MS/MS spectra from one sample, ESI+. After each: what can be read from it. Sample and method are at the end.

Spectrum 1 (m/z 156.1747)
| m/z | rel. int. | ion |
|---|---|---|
| 58.0659 | 10 | C3H8N+ |
| 59.0692 | 3 |  |
| 69.0704 | 4 |  |
| 72.0813 | 2 |  |
| 74.0971 | 12 | C4H12N+ |
| 84.0815 | 7 | C5H10N+ |
| 85.1017 | 3 |  |
| 90.9771 | 4 |  |
| 95.0495 | 8 |  |
| 95.0859 | 4 |  |
| 98.0967 | 4 |  |
| 100.1125 | 14 | C6H14N+ |
| 102.0917 | 9 |  |
| 102.1280 | 3 |  |
| 114.0665 | 3 |  |
| 116.1071 | 2 |  |
| 116.1434 | 10 | C7H18N+ |
| 126.0913 | 6 |  |
| 126.1278 | 100 | C8H16N+ |
| 127.1313 | 6 |  |
| 140.1434 | 72 | C9H18N+ |
| 141.1513 | 43 |  |
Identity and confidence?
Composition C10H22N+; not identified further. Estimated probability 0.99. Retention time: 1866 s.

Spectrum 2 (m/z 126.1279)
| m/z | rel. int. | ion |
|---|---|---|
| 55.0551 | 2 |  |
| 58.0660 | 100 | C3H8N+ |
| 59.0694 | 3 |  |
| 86.0970 | 50 | C5H12N+ |
| 126.1278 | 26 | precursor |
What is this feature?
Composition C8H16N+; not identified further. Possibly formed in the source. Estimated probability 0.97. Retention time: 1876 s.

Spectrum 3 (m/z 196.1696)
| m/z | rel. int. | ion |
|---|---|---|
| 53.0393 | 64 | C4H5+ |
| 55.0550 | 47 | C4H7+ |
| 69.0704 | 100 | C5H9+ |
| 81.0704 | 78 | C6H9+ |
| 100.0981 | 39 |  |
| 158.1536 | 76 | C9H20NO+ |
| 170.0185 | 57 |  |
Best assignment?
Composition C12H22NO+; not identified further. Estimated probability 0.95. Retention time: 1872 s.
Chance of each structure for C12H21NO [M+H]+: N-[2-(4-methylcyclohex-3-en-1-yl)propan-2-yl]acetamide, CC(=O)NC(C)(C)C1CC=C(C)CC1: 0.13; N-(2-ethenyloct-1-enyl)acetamide, C=CC(=CNC(C)=O)CCCCCC: 0.05; 1-azacyclotridec-3-en-2-one, O=C1C=CCCCCCCCCCN1: 0.04; other: 0.78

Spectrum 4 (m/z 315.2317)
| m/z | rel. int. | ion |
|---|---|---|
| 69.0707 | 10 | C5H9+ |
| 81.0705 | 35 | C6H9+ |
| 93.0704 | 52 | C7H9+ |
| 107.0859 | 16 | C8H11+ |
| 109.1013 | 25 | C8H13+ |
| 123.0443 | 9 | C7H7O2+ |
| 123.1171 | 14 | C9H15+ |
| 135.1168 | 71 | C10H15+ |
| 136.1204 | 8 |  |
| 181.1225 | 23 | C11H17O2+ |
| 193.1222 | 99 | C12H17O2+ |
| 194.1259 | 14 |  |
| 207.1375 | 14 | C13H19O2+ |
| 217.1224 | 8 | C14H17O2+ |
| 221.1532 | 14 | C14H21O2+ |
| 231.1378 | 10 | C15H19O2+ |
| 233.1533 | 19 | C15H21O2+ |
| 235.1693 | 26 | C15H23O2+ |
| 247.1697 | 12 | C16H23O2+ |
| 259.1690 | 47 | C17H23O2+ |
| 260.1725 | 8 |  |
| 315.2314 | 100 | precursor |
Identity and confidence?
Ion C21H31O2+, likely [M+H]+ of C21H30O2; structure open. Estimated probability 0.95. Retention time: 1878 s.
Chance of each structure for C21H30O2 [M+H]+: delta9-Tetrahydrocannabinol, CCCCCc1cc(O)c2c(c1)OC(C)(C)C1CCC(C)=CC21: 0.21; Cannabidiol, C=C(C)C1CCC(C)=CC1c1c(O)cc(CCCCC)cc1O: 0.19; Isotetrahydrocannabinol, C=C(C)C1CCC2(C)CC1c1c(O)cc(CCCCC)cc1O2: 0.04; C=C(C)C1CCC=C(C)C1c1c(O)cc(CCCCC)cc1O: 0.04; CC=CC1CCC(C)=CC1c1c(O)cc(CCCCC)cc1O: 0.04; other: 0.48

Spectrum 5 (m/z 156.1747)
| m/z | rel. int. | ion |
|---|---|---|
| 55.0550 | 2 | C4H7+ |
| 58.0660 | 10 | C3H8N+ |
| 69.0708 | 3 | C5H9+ |
| 72.0814 | 2 | C4H10N+ |
| 74.0971 | 3 | C4H12N+ |
| 83.0863 | 1 | C6H11+ |
| 100.1122 | 2 | C6H14N+ |
| 116.1435 | 1 | C7H18N+ |
| 126.0915 | 1 |  |
| 126.1278 | 8 | C8H16N+ |
| 140.1431 | 7 | C9H18N+ |
| 141.1513 | 3 |  |
| 156.1747 | 100 | precursor |
Best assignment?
Composition C10H22N+; not identified further. Estimated probability 1.00. Retention time: 1875 s.
Chance of each structure for C10H22N [M]+: 1,1,4,4-tetramethylazepan-1-ium, CC1(C)CCC[N+](C)(C)CC1: 0.10; 1,1,2,2,3,3-hexamethylpyrrolidin-1-ium, CC1(C)CC[N+](C)(C)C1(C)C: 0.04; other: 0.86

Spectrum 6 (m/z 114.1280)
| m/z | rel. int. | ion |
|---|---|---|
| 55.0551 | 7 | C4H7+ |
| 58.0658 | 1 | C3H8N+ |
| 69.0707 | 7 | C5H9+ |
| 71.0862 | 2 | C5H11+ |
| 97.1018 | 3 | C7H13+ |
| 114.1280 | 100 | precursor |
Which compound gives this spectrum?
Composition C7H16N+; not identified further. Estimated probability 1.00. Retention time: 1876 s.

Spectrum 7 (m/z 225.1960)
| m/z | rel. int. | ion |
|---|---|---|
| 69.0455 | 8 | C3H5N2+ |
| 90.9769 | 5 |  |
| 95.0607 | 5 | C5H7N2+ |
| 207.1854 | 100 | C13H23N2+ |
| 208.1889 | 14 |  |
| 225.1956 | 47 | precursor |
What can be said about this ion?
Ion C13H25N2O+, likely [M+H]+ of C13H24N2O; structure open. Estimated probability 0.95. Retention time: 1862 s.
Chance of each structure for C13H24N2O [M+H]+: 1-(1H-imidazol-2-yl)decan-1-ol, CCCCCCCCCC(O)c1ncc[nH]1: 0.36; 1-(1H-imidazol-2-yl)decan-2-ol, CCCCCCCCC(O)Cc1ncc[nH]1: 0.12; CCCCCCCCCC(O)c1cnc[nH]1 (in silico): 0.04; other: 0.48

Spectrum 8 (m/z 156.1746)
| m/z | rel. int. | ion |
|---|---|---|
| 55.0550 | 2 | C4H7+ |
| 58.0659 | 10 | C3H8N+ |
| 69.0706 | 3 | C5H9+ |
| 72.0813 | 3 | C4H10N+ |
| 74.0971 | 3 | C4H12N+ |
| 83.0858 | 2 | C6H11+ |
| 86.0969 | 1 | C5H12N+ |
| 98.0968 | 1 | C6H12N+ |
| 100.1124 | 2 | C6H14N+ |
| 116.1433 | 2 | C7H18N+ |
| 126.0916 | 1 |  |
| 126.1276 | 7 | C8H16N+ |
| 140.1432 | 5 | C9H18N+ |
| 141.1510 | 3 |  |
| 156.1746 | 100 | precursor |
Which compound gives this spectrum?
Composition C10H22N+; not identified further. Estimated probability 1.00. Retention time: 1865 s.
Chance of each structure for C10H22N [M]+: 1,1,4,4-tetramethylazepan-1-ium, CC1(C)CCC[N+](C)(C)CC1: 0.10; 1,1,2,2,3,3-hexamethylpyrrolidin-1-ium, CC1(C)CC[N+](C)(C)C1(C)C: 0.04; other: 0.86

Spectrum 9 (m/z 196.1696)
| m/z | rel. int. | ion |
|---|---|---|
| 55.0549 | 1 | C4H7+ |
| 81.0705 | 1 | C6H9+ |
| 84.0447 | 1 | C4H6NO+ |
| 95.0860 | 1 | C7H11+ |
| 196.1695 | 100 | precursor |
Best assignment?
Composition C12H22NO+; not identified further. Estimated probability 1.00. Retention time: 1873 s.

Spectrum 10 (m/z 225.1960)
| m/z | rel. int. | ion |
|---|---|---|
| 69.0455 | 7 | C3H5N2+ |
| 90.9769 | 3 |  |
| 95.0608 | 6 | C5H7N2+ |
| 207.1855 | 100 | C13H23N2+ |
| 208.1889 | 15 |  |
| 225.1957 | 42 | precursor |
Annotation?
Ion C13H25N2O+, likely [M+H]+ of C13H24N2O; structure open. Estimated probability 0.95. Retention time: 1872 s.
Chance of each structure for C13H24N2O [M+H]+: 1-(1H-imidazol-2-yl)decan-1-ol, CCCCCCCCCC(O)c1ncc[nH]1: 0.36; 1-(1H-imidazol-2-yl)decan-2-ol, CCCCCCCCC(O)Cc1ncc[nH]1: 0.12; CCCCCCCCCC(O)c1cnc[nH]1 (in silico): 0.04; other: 0.48

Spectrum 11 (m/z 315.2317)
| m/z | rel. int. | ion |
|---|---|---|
| 69.0708 | 13 | C5H9+ |
| 81.0704 | 32 | C6H9+ |
| 93.0704 | 61 | C7H9+ |
| 107.0858 | 17 | C8H11+ |
| 109.1014 | 22 | C8H13+ |
| 111.0442 | 7 | C6H7O2+ |
| 123.0441 | 10 | C7H7O2+ |
| 123.1168 | 11 | C9H15+ |
| 135.1169 | 62 | C10H15+ |
| 136.1205 | 7 |  |
| 181.1226 | 20 | C11H17O2+ |
| 193.1224 | 100 | C12H17O2+ |
| 194.1265 | 13 |  |
| 207.1381 | 11 | C13H19O2+ |
| 221.1541 | 16 | C14H21O2+ |
| 231.1376 | 9 | C15H19O2+ |
| 233.1532 | 18 | C15H21O2+ |
| 235.1688 | 22 | C15H23O2+ |
| 247.1692 | 8 | C16H23O2+ |
| 259.1691 | 47 | C17H23O2+ |
| 260.1718 | 9 |  |
| 315.2314 | 93 | precursor |
Identity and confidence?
Ion C21H31O2+, likely [M+H]+ of C21H30O2; structure open. Estimated probability 0.95. Retention time: 1868 s.
Chance of each structure for C21H30O2 [M+H]+: delta9-Tetrahydrocannabinol, CCCCCc1cc(O)c2c(c1)OC(C)(C)C1CCC(C)=CC21: 0.21; Cannabidiol, C=C(C)C1CCC(C)=CC1c1c(O)cc(CCCCC)cc1O: 0.19; Isotetrahydrocannabinol, C=C(C)C1CCC2(C)CC1c1c(O)cc(CCCCC)cc1O2: 0.04; C=C(C)C1CCC=C(C)C1c1c(O)cc(CCCCC)cc1O: 0.04; CC=CC1CCC(C)=CC1c1c(O)cc(CCCCC)cc1O: 0.04; other: 0.48

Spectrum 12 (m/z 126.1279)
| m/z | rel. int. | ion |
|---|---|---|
| 58.0660 | 100 | C3H8N+ |
| 59.0694 | 3 |  |
| 84.0815 | 3 |  |
| 86.0970 | 50 | C5H12N+ |
| 126.1279 | 28 | precursor |
Best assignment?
Composition C8H16N+; not identified further. Possibly formed in the source. Estimated probability 0.97. Retention time: 1867 s.

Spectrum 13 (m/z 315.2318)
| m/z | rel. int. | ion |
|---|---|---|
| 69.0707 | 10 | C5H9+ |
| 81.0705 | 33 | C6H9+ |
| 93.0704 | 50 | C7H9+ |
| 107.0858 | 16 | C8H11+ |
| 109.1015 | 17 | C8H13+ |
| 123.0442 | 10 | C7H7O2+ |
| 123.1169 | 12 | C9H15+ |
| 135.1169 | 58 | C10H15+ |
| 136.1199 | 9 |  |
| 181.1221 | 18 | C11H17O2+ |
| 193.1223 | 100 | C12H17O2+ |
| 194.1253 | 15 |  |
| 207.1374 | 12 | C13H19O2+ |
| 221.1537 | 15 | C14H21O2+ |
| 231.1375 | 6 | C15H19O2+ |
| 233.1534 | 17 | C15H21O2+ |
| 235.1690 | 18 | C15H23O2+ |
| 236.1730 | 7 |  |
| 247.1685 | 8 | C16H23O2+ |
| 259.1689 | 39 | C17H23O2+ |
| 260.1724 | 12 |  |
| 315.2315 | 89 | precursor |
Best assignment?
Ion C21H31O2+, likely [M+H]+ of C21H30O2; structure open. Estimated probability 0.95. Retention time: 1877 s.
Chance of each structure for C21H30O2 [M+H]+: delta9-Tetrahydrocannabinol, CCCCCc1cc(O)c2c(c1)OC(C)(C)C1CCC(C)=CC21: 0.21; Cannabidiol, C=C(C)C1CCC(C)=CC1c1c(O)cc(CCCCC)cc1O: 0.19; Isotetrahydrocannabinol, C=C(C)C1CCC2(C)CC1c1c(O)cc(CCCCC)cc1O2: 0.04; C=C(C)C1CCC=C(C)C1c1c(O)cc(CCCCC)cc1O: 0.04; CC=CC1CCC(C)=CC1c1c(O)cc(CCCCC)cc1O: 0.04; other: 0.48

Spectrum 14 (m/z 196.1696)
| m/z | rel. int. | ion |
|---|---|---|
| 58.0659 | 36 | C3H8N+ |
| 69.0707 | 81 | C5H9+ |
| 81.0704 | 44 | C6H9+ |
| 83.0862 | 100 | C6H11+ |
| 114.1290 | 39 |  |
| 121.8546 | 41 |  |
| 137.9379 | 40 |  |
| 170.9574 | 42 |  |
Identity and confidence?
Composition C12H22NO+; not identified further. Estimated probability 0.97. Retention time: 1863 s.

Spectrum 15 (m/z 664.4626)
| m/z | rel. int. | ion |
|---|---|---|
| 57.0708 | 59 | C4H9+ |
| 59.0499 | 3 |  |
| 73.0656 | 2 |  |
| 87.0446 | 17 | C4H7O2+ |
| 89.0603 | 100 | C4H9O2+ |
| 90.0636 | 3 |  |
| 100.1127 | 4 |  |
| 107.0707 | 2 |  |
| 121.0650 | 15 | C8H9O+ |
| 131.0704 | 4 | C6H11O3+ |
| 133.0860 | 50 | C6H13O3+ |
| 147.0804 | 10 | C10H11O+ |
| 149.0963 | 3 |  |
| 165.0909 | 11 | C10H13O2+ |
| 177.1124 | 7 | C8H17O4+ |
| 209.1175 | 3 |  |
| 233.1897 | 20 | C16H25O+ |
| 234.1935 | 3 |  |
| 277.2162 | 23 | C18H29O2+ |
| 278.2202 | 3 |  |
| 495.2669 | 4 |  |
| 496.2707 | 2 |  |
Identity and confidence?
Ion C34H66NO11+, likely [M+NH4]+ of C34H62O11; structure open. Estimated probability 0.98. Retention time: 1870 s.
Chance of each structure for C34H62O11 [M+NH4]+: Oxtoxynol-10, CC(C)(C)CC(C)(C)c1ccc(OCCOCCOCCOCCOCCOCCOCCOCCOCCOCCO)cc1: 0.48; CCCCCCCCc1ccc(OCCOCCOCCOCCOCCOCCOCCOCCOCCOCCO)cc1: 0.10; other: 0.42

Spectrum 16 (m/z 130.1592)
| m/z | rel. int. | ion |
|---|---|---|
| 57.0708 | 30 | C4H9+ |
| 58.0659 | 3 | C3H8N+ |
| 58.0742 | 2 |  |
| 72.0814 | 6 | C4H10N+ |
| 74.0970 | 2 | C4H12N+ |
| 75.0558 | 2 |  |
| 85.1017 | 43 | C6H13+ |
| 86.1049 | 5 |  |
| 103.0868 | 6 |  |
| 116.1007 | 1 |  |
| 130.1591 | 100 | precursor |
Identity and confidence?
Composition C8H20N+; not identified further. Possibly formed in the source. Estimated probability 0.97. Retention time: 1871 s.

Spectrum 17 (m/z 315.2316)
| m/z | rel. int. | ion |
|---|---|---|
| 69.0705 | 9 | C5H9+ |
| 81.0705 | 33 | C6H9+ |
| 93.0704 | 52 | C7H9+ |
| 107.0858 | 16 | C8H11+ |
| 109.1014 | 19 | C8H13+ |
| 123.0442 | 8 | C7H7O2+ |
| 123.1169 | 13 | C9H15+ |
| 135.1169 | 62 | C10H15+ |
| 136.1207 | 7 |  |
| 181.1226 | 18 | C11H17O2+ |
| 193.1223 | 92 | C12H17O2+ |
| 194.1257 | 10 |  |
| 207.1374 | 13 | C13H19O2+ |
| 217.1223 | 7 | C14H17O2+ |
| 221.1542 | 15 | C14H21O2+ |
| 231.1364 | 11 |  |
| 233.1533 | 20 | C15H21O2+ |
| 235.1695 | 21 | C15H23O2+ |
| 247.1696 | 9 | C16H23O2+ |
| 259.1690 | 42 | C17H23O2+ |
| 260.1724 | 7 |  |
| 315.2316 | 100 | precursor |
Best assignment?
Ion C21H31O2+, likely [M+H]+ of C21H30O2; structure open. Estimated probability 0.95. Retention time: 1869 s.
Chance of each structure for C21H30O2 [M+H]+: delta9-Tetrahydrocannabinol, CCCCCc1cc(O)c2c(c1)OC(C)(C)C1CCC(C)=CC21: 0.21; Cannabidiol, C=C(C)C1CCC(C)=CC1c1c(O)cc(CCCCC)cc1O: 0.19; Isotetrahydrocannabinol, C=C(C)C1CCC2(C)CC1c1c(O)cc(CCCCC)cc1O2: 0.04; C=C(C)C1CCC=C(C)C1c1c(O)cc(CCCCC)cc1O: 0.04; CC=CC1CCC(C)=CC1c1c(O)cc(CCCCC)cc1O: 0.04; other: 0.48

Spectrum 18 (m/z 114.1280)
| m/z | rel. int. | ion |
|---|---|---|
| 55.0551 | 8 | C4H7+ |
| 58.0660 | 1 | C3H8N+ |
| 69.0707 | 5 | C5H9+ |
| 97.1015 | 3 | C7H13+ |
| 114.1279 | 100 | precursor |
Best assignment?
Composition C7H16N+; not identified further. Estimated probability 1.00. Retention time: 1867 s.

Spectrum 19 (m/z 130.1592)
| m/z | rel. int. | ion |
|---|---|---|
| 53.0030 | 1 |  |
| 57.0708 | 27 | C4H9+ |
| 58.0659 | 2 | C3H8N+ |
| 72.0815 | 2 | C4H10N+ |
| 74.0972 | 2 | C4H12N+ |
| 80.0686 | 1 |  |
| 85.1017 | 42 | C6H13+ |
| 86.1051 | 3 |  |
| 103.0869 | 3 |  |
| 130.1591 | 100 | precursor |
Which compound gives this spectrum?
Composition C8H20N+; not identified further. Estimated probability 0.97. Retention time: 1871 s.

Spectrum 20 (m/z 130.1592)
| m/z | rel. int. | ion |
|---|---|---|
| 57.0708 | 28 | C4H9+ |
| 58.0659 | 6 | C3H8N+ |
| 58.0739 | 2 |  |
| 72.0815 | 8 | C4H10N+ |
| 74.0973 | 3 | C4H12N+ |
| 75.0559 | 2 |  |
| 85.1018 | 45 | C6H13+ |
| 86.0968 | 1 |  |
| 86.1052 | 2 |  |
| 103.0870 | 6 |  |
| 130.1591 | 100 | precursor |
Best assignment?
Composition C8H20N+; not identified further. Likely class: Organonitrogen compounds. Estimated probability 0.97. Retention time: 1862 s.

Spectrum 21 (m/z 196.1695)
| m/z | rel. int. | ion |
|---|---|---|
| 55.0547 | 1 | C4H7+ |
| 67.0548 | 1 | C5H7+ |
| 81.0706 | 1 | C6H9+ |
| 95.0859 | 1 | C7H11+ |
| 196.1696 | 100 | precursor |
What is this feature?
Composition C12H22NO+; not identified further. Estimated probability 1.00. Retention time: 1863 s.

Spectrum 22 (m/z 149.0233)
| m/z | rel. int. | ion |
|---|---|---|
| 59.0499 | 6 |  |
| 65.0394 | 3 | C5H5+ |
| 73.0655 | 5 |  |
| 105.0344 | 2 | C7H5O+ |
| 121.0286 | 19 | C7H5O2+ |
| 123.9644 | 2 |  |
| 124.9686 | 2 |  |
| 149.0233 | 100 | precursor |
Which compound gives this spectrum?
Composition C8H5O3+; not identified further. Possibly formed in the source. Estimated probability 1.00. Retention time: 1867 s.

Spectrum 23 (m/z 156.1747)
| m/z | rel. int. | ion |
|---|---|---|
| 55.0551 | 3 |  |
| 57.0706 | 3 |  |
| 58.0660 | 12 | C3H8N+ |
| 70.0658 | 3 |  |
| 72.0815 | 3 |  |
| 74.0607 | 3 |  |
| 74.0971 | 11 | C4H12N+ |
| 84.0813 | 8 | C5H10N+ |
| 90.9770 | 7 |  |
| 95.0496 | 9 |  |
| 95.0859 | 3 |  |
| 98.0968 | 3 |  |
| 100.1124 | 12 | C6H14N+ |
| 102.0916 | 8 |  |
| 102.1280 | 3 |  |
| 116.1435 | 10 | C7H18N+ |
| 126.0913 | 7 |  |
| 126.1279 | 100 | C8H16N+ |
| 127.1314 | 7 |  |
| 140.1433 | 71 | C9H18N+ |
| 141.0006 | 3 |  |
| 141.1515 | 38 |  |
Which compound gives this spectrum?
Composition C10H22N+; not identified further. Estimated probability 0.98. Retention time: 1875 s.

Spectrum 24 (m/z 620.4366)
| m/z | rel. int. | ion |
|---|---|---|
| 57.0708 | 54 | C4H9+ |
| 73.0656 | 2 |  |
| 87.0446 | 14 | C4H7O2+ |
| 89.0603 | 100 | C4H9O2+ |
| 90.0636 | 3 |  |
| 107.0706 | 2 |  |
| 121.0650 | 19 | C8H9O+ |
| 130.0862 | 2 |  |
| 131.0702 | 4 |  |
| 133.0860 | 52 | C6H13O3+ |
| 134.0896 | 2 |  |
| 147.0804 | 8 | C10H11O+ |
| 149.0961 | 4 |  |
| 165.0910 | 13 | C10H13O2+ |
| 177.1125 | 7 | C8H17O4+ |
| 209.1172 | 3 |  |
| 233.1896 | 22 | C16H25O+ |
| 234.1933 | 4 |  |
| 277.2161 | 21 | C18H29O2+ |
| 278.2204 | 4 |  |
Identity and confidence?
Ion C32H62NO10+, likely [M+NH4]+ of C32H58O10; structure open. Estimated probability 0.98. Retention time: 1870 s.
Chance of each structure for C32H58O10 [M+NH4]+: Igepal CA, CC(C)(C)CC(C)(C)c1ccc(OCCOCCOCCOCCOCCOCCOCCOCCOCCO)cc1: 0.48; CCCCCCCCc1ccc(OCCOCCOCCOCCOCCOCCOCCOCCOCCO)cc1: 0.10; other: 0.42

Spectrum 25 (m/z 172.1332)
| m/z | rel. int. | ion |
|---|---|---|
| 55.0551 | 8 | C4H7+ |
| 58.0660 | 32 |  |
| 67.0550 | 25 | C5H7+ |
| 72.0452 | 9 |  |
| 74.0608 | 100 |  |
| 81.0705 | 5 | C6H9+ |
| 83.0861 | 12 | C6H11+ |
| 86.0606 | 20 |  |
| 88.0761 | 5 |  |
| 89.0714 | 14 |  |
| 99.0809 | 40 | C6H11O+ |
| 100.1125 | 96 |  |
| 101.1159 | 7 |  |
| 109.1015 | 59 | C8H13+ |
| 112.1123 | 14 |  |
| 126.0914 | 40 |  |
| 130.1591 | 37 |  |
| 140.1433 | 8 |  |
| 144.1380 | 13 |  |
| 154.1587 | 5 |  |
| 155.1067 | 7 | C9H15O2+ |
| 172.1337 | 14 | precursor |
Identity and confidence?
Composition C9H18NO2+; not identified further. Estimated probability 1.00. Retention time: 1870 s.

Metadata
Species named by the depositors: Water
Preparation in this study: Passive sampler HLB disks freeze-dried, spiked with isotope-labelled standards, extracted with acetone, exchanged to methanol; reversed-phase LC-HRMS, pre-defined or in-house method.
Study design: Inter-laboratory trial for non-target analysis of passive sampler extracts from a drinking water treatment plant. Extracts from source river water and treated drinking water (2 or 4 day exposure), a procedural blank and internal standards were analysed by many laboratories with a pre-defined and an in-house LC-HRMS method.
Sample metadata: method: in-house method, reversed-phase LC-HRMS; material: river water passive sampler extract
